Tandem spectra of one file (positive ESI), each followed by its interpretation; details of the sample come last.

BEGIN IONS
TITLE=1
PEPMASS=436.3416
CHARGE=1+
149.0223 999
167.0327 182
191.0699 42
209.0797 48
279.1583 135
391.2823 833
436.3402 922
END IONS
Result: C26H46NO4+; most likely C26H42O4 as [M+NH4]+. No structure assigned. Likely class: Benzene and substituted derivatives. Confidence 0.94. RT 218 s.
Peak assignments: 149.0223 C8H5O3+ | 167.0327 C8H7O4+ | 191.0699 C11H11O3+ | 209.0797 C11H13O4+ | 279.1583 C16H23O4+ | 391.2823 C24H39O4+ | 436.3402 C26H46NO4+ precursor

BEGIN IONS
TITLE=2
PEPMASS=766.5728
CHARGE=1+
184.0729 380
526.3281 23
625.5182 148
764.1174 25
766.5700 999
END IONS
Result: [M+H]+ of PC O-36:5, C44H80NO7P (rule-based lipid annotation). Sum composition; the individual chains are not resolved. RT 402 s.
Peak assignments: 184.0729 C5H15NO4P+ | 526.3281 C28H49NO6P+ | 766.5700 C44H81NO7P+ precursor

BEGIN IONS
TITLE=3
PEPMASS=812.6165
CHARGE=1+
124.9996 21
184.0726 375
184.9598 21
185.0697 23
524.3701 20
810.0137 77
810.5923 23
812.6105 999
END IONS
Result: [M+H]+ of PC 38:3, C46H86NO8P (rule-based lipid annotation). RT 438 s.
Peak assignments: 124.9996 C2H6O4P+ | 184.0726 C5H15NO4P+ | 524.3701 C26H55NO7P+ | 812.6105 C46H87NO8P+ precursor

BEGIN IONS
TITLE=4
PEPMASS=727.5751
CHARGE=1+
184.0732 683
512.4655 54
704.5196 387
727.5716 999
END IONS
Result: sphingomyelin; SM 36:3;O2; C41H79N2O6P; [M+H]+. RT 340 s.
Peak assignments: 184.0732 C5H15NO4P+ | 727.5716 C41H80N2O6P+ precursor

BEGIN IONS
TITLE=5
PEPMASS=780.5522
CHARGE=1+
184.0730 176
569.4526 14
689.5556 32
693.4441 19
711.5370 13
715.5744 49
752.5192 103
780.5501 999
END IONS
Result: Lipid: PC 36:5 (C44H78NO8P, [M+H]+). Only the total of carbons and double bonds is known. RT 348 s.
Peak assignments: 184.0730 C5H15NO4P+ | 693.4441 C39H66O8P+ | 752.5192 C42H75NO8P+ | 780.5501 C44H79NO8P+ precursor

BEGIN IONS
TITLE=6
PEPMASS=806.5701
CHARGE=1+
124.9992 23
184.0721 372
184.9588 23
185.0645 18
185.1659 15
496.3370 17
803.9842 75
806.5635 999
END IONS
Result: Lipid: PC 38:6 (C46H80NO8P, [M+H]+). Only the total of carbons and double bonds is known. RT 377 s.
Peak assignments: 124.9992 C2H6O4P+ | 184.0721 C5H15NO4P+ | 496.3370 C24H51NO7P+ | 806.5635 C46H81NO8P+ precursor

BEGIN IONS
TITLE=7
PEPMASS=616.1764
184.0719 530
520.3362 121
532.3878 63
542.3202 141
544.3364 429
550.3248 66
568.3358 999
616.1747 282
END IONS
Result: No annotation. RT 70 s.

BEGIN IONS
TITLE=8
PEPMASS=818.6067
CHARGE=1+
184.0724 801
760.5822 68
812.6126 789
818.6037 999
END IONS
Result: [M+H]+ of PC O-40:7, C48H84NO7P (rule-based lipid annotation). Sum composition; the individual chains are not resolved. RT 438 s.
Peak assignments: 184.0724 C5H15NO4P+ | 818.6037 C48H85NO7P+ precursor

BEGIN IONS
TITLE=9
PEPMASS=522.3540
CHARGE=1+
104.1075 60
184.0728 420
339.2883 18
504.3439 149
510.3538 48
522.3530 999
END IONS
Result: lysophosphatidylcholine; LPC 18:1; C26H52NO7P; [M+H]+. Double-bond position and branching are not determined. RT 115 s.
Peak assignments: 104.1075 C5H14NO+ | 184.0728 C5H15NO4P+ | 339.2883 C21H39O3+ | 504.3439 C26H51NO6P+ | 522.3530 C26H53NO7P+ precursor

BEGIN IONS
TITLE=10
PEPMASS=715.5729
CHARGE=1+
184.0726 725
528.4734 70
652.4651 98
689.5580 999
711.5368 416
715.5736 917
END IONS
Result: Fragments are those of a sphingomyelin. Mass fits SM 35:2;O2, C40H79N2O6P, as [M+H]+. RT 347 s.
Peak assignments: 184.0726 C5H15NO4P+ | 689.5580 C38H78N2O6P+ | 715.5736 C40H80N2O6P+ precursor

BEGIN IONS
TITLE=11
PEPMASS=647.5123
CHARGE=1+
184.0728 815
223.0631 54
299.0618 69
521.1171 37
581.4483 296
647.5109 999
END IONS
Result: Level 3: SM 30:1;O2 | C35H71N2O6P | [M+H]+. RT 263 s.
Peak assignments: 184.0728 C5H15NO4P+ | 647.5109 C35H72N2O6P+ precursor

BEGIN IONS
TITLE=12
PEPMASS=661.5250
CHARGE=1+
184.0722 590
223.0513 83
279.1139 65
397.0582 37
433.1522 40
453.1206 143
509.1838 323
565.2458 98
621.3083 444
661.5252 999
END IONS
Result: Fragments are those of a sphingomyelin. Mass fits SM 31:1;O2, C36H73N2O6P, as [M+H]+. RT 291 s.
Peak assignments: 184.0722 C5H15NO4P+ | 223.0513 C11H12O3P+ | 279.1139 C15H20O3P+ | 661.5252 C36H74N2O6P+ precursor

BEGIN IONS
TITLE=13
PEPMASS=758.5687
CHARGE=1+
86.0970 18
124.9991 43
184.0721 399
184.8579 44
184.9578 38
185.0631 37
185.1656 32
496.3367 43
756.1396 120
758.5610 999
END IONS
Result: Lipid: PC 34:2 (C42H80NO8P, [M+H]+). Only the total of carbons and double bonds is known. RT 391 s.
Peak assignments: 86.0970 C5H12N+ | 124.9991 C2H6O4P+ | 184.0721 C5H15NO4P+ | 496.3367 C24H51NO7P+ | 758.5610 C42H81NO8P+ precursor

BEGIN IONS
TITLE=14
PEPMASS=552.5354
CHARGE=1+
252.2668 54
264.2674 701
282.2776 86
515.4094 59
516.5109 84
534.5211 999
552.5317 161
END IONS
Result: Level 3: Cer 18:1;O2/17:0 | C35H69NO3 | [M+H]+. RT 439 s.
Peak assignments: 252.2668 C17H34N+ | 264.2674 C18H34N+ | 282.2776 C18H36NO+ | 516.5109 C35H66NO+ | 534.5211 C35H68NO2+ | 552.5317 C35H70NO3+ precursor

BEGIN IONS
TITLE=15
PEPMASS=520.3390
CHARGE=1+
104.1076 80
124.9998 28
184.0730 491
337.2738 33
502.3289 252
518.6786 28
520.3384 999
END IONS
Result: Lipid: LPC 18:2 (C26H50NO7P, [M+H]+). RT 79 s.
Peak assignments: 104.1076 C5H14NO+ | 124.9998 C2H6O4P+ | 184.0730 C5H15NO4P+ | 337.2738 C21H37O3+ | 502.3289 C26H49NO6P+ | 520.3384 C26H51NO7P+ precursor

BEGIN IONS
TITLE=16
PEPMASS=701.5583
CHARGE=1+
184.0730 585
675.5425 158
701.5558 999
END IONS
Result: SM 34:2;O2, C39H77N2O6P, [M+H]+; sphingomyelin by its class-specific fragments. RT 320 s.
Peak assignments: 184.0730 C5H15NO4P+ | 675.5425 C37H76N2O6P+ | 701.5558 C39H78N2O6P+ precursor

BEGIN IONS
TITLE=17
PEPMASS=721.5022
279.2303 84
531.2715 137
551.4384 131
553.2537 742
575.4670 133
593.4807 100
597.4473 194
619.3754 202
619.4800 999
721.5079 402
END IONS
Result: No annotation. RT 134 s.

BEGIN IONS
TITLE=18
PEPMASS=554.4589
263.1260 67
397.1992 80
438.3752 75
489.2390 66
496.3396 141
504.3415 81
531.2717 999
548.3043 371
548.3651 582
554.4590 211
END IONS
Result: Unknown. RT 123 s.

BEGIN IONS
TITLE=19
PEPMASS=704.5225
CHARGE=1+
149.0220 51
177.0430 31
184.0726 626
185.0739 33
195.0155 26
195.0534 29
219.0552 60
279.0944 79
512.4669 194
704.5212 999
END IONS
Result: Level 3: PC 30:1 | C38H74NO8P | [M+H]+. Sum composition; the individual chains are not resolved. RT 339 s.
Peak assignments: 149.0220 C8H5O3+ | 184.0726 C5H15NO4P+ | 512.4669 C31H62NO4+ | 704.5212 C38H75NO8P+ precursor

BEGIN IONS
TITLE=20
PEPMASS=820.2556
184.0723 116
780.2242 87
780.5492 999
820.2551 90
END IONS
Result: No confident match or formula. RT 336 s.

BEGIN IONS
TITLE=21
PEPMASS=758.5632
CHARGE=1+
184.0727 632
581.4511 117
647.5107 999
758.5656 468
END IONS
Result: [M+H]+ of PC 34:2, C42H80NO8P (rule-based lipid annotation). Only the total of carbons and double bonds is known. RT 263 s.
Peak assignments: 184.0727 C5H15NO4P+ | 581.4511 C31H66O7P+ | 758.5656 C42H81NO8P+ precursor

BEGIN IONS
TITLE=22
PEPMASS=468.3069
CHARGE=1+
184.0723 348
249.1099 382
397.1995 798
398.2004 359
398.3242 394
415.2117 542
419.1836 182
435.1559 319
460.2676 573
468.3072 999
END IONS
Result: lysophosphatidylcholine; LPC 14:0; C22H46NO7P; [M+H]+. RT 72 s.
Peak assignments: 184.0723 C5H15NO4P+ | 468.3072 C22H47NO7P+ precursor

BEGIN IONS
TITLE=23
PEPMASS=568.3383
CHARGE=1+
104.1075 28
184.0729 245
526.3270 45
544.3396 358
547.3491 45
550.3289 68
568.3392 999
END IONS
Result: LPC 22:6, C30H50NO7P, [M+H]+; lysophosphatidylcholine by its class-specific fragments. RT 80 s.
Peak assignments: 104.1075 C5H14NO+ | 184.0729 C5H15NO4P+ | 526.3270 C28H49NO6P+ | 550.3289 C30H49NO6P+ | 568.3392 C30H51NO7P+ precursor

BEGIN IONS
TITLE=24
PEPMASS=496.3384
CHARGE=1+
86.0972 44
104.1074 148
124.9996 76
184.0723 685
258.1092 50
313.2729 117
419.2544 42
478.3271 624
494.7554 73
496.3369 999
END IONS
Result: LPC 16:0, C24H50NO7P, [M+H]+; lysophosphatidylcholine by its class-specific fragments. RT 97 s.
Peak assignments: 104.1074 C5H14NO+ | 124.9996 C2H6O4P+ | 184.0723 C5H15NO4P+ | 258.1092 C8H21NO6P+ | 313.2729 C19H37O3+ | 419.2544 C21H40O6P+ | 478.3271 C24H49NO6P+ | 496.3369 C24H51NO7P+ precursor

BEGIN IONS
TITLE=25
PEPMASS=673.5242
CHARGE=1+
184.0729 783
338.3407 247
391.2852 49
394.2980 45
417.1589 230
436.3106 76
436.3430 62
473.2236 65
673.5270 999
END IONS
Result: [M+H]+ of SM 32:2;O2, C37H73N2O6P (rule-based lipid annotation). RT 273 s.
Peak assignments: 184.0729 C5H15NO4P+ | 338.3407 C22H44NO+ | 673.5270 C37H74N2O6P+ precursor

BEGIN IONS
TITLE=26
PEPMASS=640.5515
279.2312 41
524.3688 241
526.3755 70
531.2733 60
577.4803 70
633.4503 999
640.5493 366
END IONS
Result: Unassigned. RT 142 s.

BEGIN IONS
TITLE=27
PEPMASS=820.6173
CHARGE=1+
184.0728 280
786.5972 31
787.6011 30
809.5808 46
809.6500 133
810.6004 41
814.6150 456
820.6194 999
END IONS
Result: [M+H]+ of PC O-40:6, C48H86NO7P (rule-based lipid annotation). Sum composition; the individual chains are not resolved. RT 423 s.
Peak assignments: 184.0728 C5H15NO4P+ | 820.6194 C48H87NO7P+ precursor

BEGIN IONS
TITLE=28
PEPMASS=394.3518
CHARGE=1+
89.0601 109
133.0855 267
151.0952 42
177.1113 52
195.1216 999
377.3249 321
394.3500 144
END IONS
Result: C21H48NO5+; most likely C21H44O5 as [M+NH4]+. No structure assigned. Likely class: Organooxygen compounds. Confidence 0.95. RT 132 s.
Chance of each structure for C21H44O5 [M+NH4]+: 2-[2-[2-(2-tridecoxyethoxy)ethoxy]ethoxy]ethanol, CCCCCCCCCCCCCOCCOCCOCCOCCO, p=0.26 | 2-[2-[2-[2-(11-methyldodecoxy)ethoxy]ethoxy]ethoxy]ethanol, CC(C)CCCCCCCCCCOCCOCCOCCOCCO, p=0.03 | not listed, p=0.71
Peak assignments: 151.0952 C6H15O4+ | 195.1216 C8H19O5+ | 377.3249 C21H45O5+ | 394.3500 C21H48NO5+ precursor

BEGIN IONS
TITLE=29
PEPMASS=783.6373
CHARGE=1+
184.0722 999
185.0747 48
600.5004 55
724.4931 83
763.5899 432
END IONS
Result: Level 3: SM 40:3;O2 | C45H87N2O6P | [M+H]+. Sum composition; the individual chains are not resolved. RT 416 s.
Peak assignments: 184.0722 C5H15NO4P+

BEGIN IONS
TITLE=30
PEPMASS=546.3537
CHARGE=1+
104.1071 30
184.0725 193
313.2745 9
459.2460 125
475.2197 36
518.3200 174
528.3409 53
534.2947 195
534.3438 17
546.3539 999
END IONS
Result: Level 3: LPC 20:3 | C28H52NO7P | [M+H]+. RT 98 s.
Peak assignments: 104.1071 C5H14NO+ | 184.0725 C5H15NO4P+ | 313.2745 C19H37O3+ | 518.3200 C26H49NO7P+ | 528.3409 C28H51NO6P+ | 546.3539 C28H53NO7P+ precursor

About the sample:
Run type: pooled QC
Title: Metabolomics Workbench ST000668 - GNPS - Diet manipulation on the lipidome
